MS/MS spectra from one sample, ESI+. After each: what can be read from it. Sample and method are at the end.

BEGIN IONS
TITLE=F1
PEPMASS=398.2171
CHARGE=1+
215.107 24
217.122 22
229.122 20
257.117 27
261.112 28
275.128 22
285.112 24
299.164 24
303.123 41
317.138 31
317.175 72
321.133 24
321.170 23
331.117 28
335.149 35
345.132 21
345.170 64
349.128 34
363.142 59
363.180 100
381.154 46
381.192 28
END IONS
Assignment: Likely formula C20H28O7 ([M+NH4]+, ion C20H32NO7+). (p = 0.98). Retention 391 s.
Fragment ions: 381.192 = C20H29O7+ (NH3 lost); 363.180 = C20H27O6+ (H2O + NH3 lost); 345.170 = C20H25O5+ (2 H2O + NH3 lost); 335.149 = C18H23O6+ (C2H9NO lost); 321.170 = C18H25O5+ (C2H7NO2 lost); 321.133 = C17H21O6+ (C3H11NO lost); 317.175 = C19H25O4+ (CH7NO3 lost); 317.138 = C18H21O5+ (C2H11NO2 lost); 303.123 = C17H19O5+ (C3H13NO2 lost); 299.164 = C19H23O3+ (CH9NO4 lost); 285.112 = C17H17O4+ (C3H15NO3 lost); 215.107 = C14H15O2+ (C6H17NO5 lost)

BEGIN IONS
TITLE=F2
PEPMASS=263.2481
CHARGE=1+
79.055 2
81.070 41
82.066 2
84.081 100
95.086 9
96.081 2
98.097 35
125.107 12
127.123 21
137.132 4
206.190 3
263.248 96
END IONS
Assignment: The ion is C17H31N2+. (p = 0.99). Retention 391 s.
Fragment ions: 263.248 = C17H31N2+ precursor; 137.132 = C10H17+ (C7H14N2 lost); 127.123 = C7H15N2+ (C10H16 lost); 125.107 = C7H13N2+ (C10H18 lost); 98.097 = C6H12N+ (C11H19N lost); 95.086 = C7H11+ (C10H20N2 lost); 84.081 = C5H10N+ (C12H21N lost); 81.070 = C6H9+ (C11H22N2 lost)

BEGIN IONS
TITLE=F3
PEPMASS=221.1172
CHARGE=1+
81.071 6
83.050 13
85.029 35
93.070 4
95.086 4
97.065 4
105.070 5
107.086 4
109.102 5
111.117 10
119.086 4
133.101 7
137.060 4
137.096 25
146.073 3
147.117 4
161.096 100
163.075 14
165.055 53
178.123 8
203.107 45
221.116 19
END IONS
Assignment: The ion is C13H17O3+. (p = 1.00). Retention 392 s.
Fragment ions: 221.116 = C13H17O3+ precursor; 203.107 = C13H15O2+ (H2O lost); 165.055 = C9H9O3+ (C4H8 lost); 163.075 = C10H11O2+ (C3H6O lost); 161.096 = C11H13O+ (C2H4O2 lost); 137.096 = C9H13O+ (C4H4O2 lost); 137.060 = C8H9O2+ (C5H8O lost); 133.101 = C10H13+ (C3H4O3 lost); 109.102 = C8H13+ (C5H4O3 lost); 105.070 = C8H9+ (C5H8O3 lost); 85.029 = C4H5O2+ (C9H12O lost); 83.050 = C5H7O+ (C8H10O2 lost); 81.071 = C6H9+ (C7H8O3 lost)

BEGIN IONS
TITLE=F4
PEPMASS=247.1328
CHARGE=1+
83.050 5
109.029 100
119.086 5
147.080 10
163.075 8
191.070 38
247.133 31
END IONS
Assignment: The ion is C15H19O3+. (p = 1.00). Retention 393 s.
Fragment ions: 247.133 = C15H19O3+ precursor; 191.070 = C11H11O3+ (C4H8 lost); 163.075 = C10H11O2+ (C5H8O lost); 147.080 = C10H11O+ (C5H8O2 lost); 119.086 = C9H11+ (C6H8O3 lost); 109.029 = C6H5O2+ (C9H14O lost); 83.050 = C5H7O+ (C10H12O2 lost)

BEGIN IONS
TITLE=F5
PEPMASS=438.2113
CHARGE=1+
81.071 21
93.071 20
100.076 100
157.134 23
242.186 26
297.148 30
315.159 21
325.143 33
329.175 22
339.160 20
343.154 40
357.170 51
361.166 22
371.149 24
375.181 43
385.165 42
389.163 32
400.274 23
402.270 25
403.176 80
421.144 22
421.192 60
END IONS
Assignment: The ion is C22H32NO8+. (p = 0.94). Retention 394 s.
Fragment ions: 403.176 = C22H27O7+ (H2O + NH3 lost); 385.165 = C22H25O6+ (2 H2O + NH3 lost); 375.181 = C21H27O6+ (CH5NO2 lost); 371.149 = C21H23O6+ (CH9NO2 lost); 361.166 = C20H25O6+ (C2H7NO2 lost); 357.170 = C21H25O5+ (CH7NO3 lost); 343.154 = C20H23O5+ (C2H9NO3 lost); 339.160 = C21H23O4+ (CH9NO4 lost); 329.175 = C20H25O4+ (C2H7NO4 lost); 325.143 = C20H21O4+ (C2H11NO4 lost); 315.159 = C19H23O4+ (C3H9NO4 lost); 297.148 = C19H21O3+ (C3H11NO5 lost); 93.071 = C7H9+; 81.071 = C6H9+

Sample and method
Source given for the study: environmental samples
Instrument: Q Exactive
Study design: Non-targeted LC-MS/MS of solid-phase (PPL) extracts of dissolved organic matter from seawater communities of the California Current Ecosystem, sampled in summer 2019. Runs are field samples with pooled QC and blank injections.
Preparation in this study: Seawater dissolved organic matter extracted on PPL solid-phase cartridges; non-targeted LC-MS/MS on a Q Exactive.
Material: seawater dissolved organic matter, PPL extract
Extract: PPL solid-phase extraction
Setting: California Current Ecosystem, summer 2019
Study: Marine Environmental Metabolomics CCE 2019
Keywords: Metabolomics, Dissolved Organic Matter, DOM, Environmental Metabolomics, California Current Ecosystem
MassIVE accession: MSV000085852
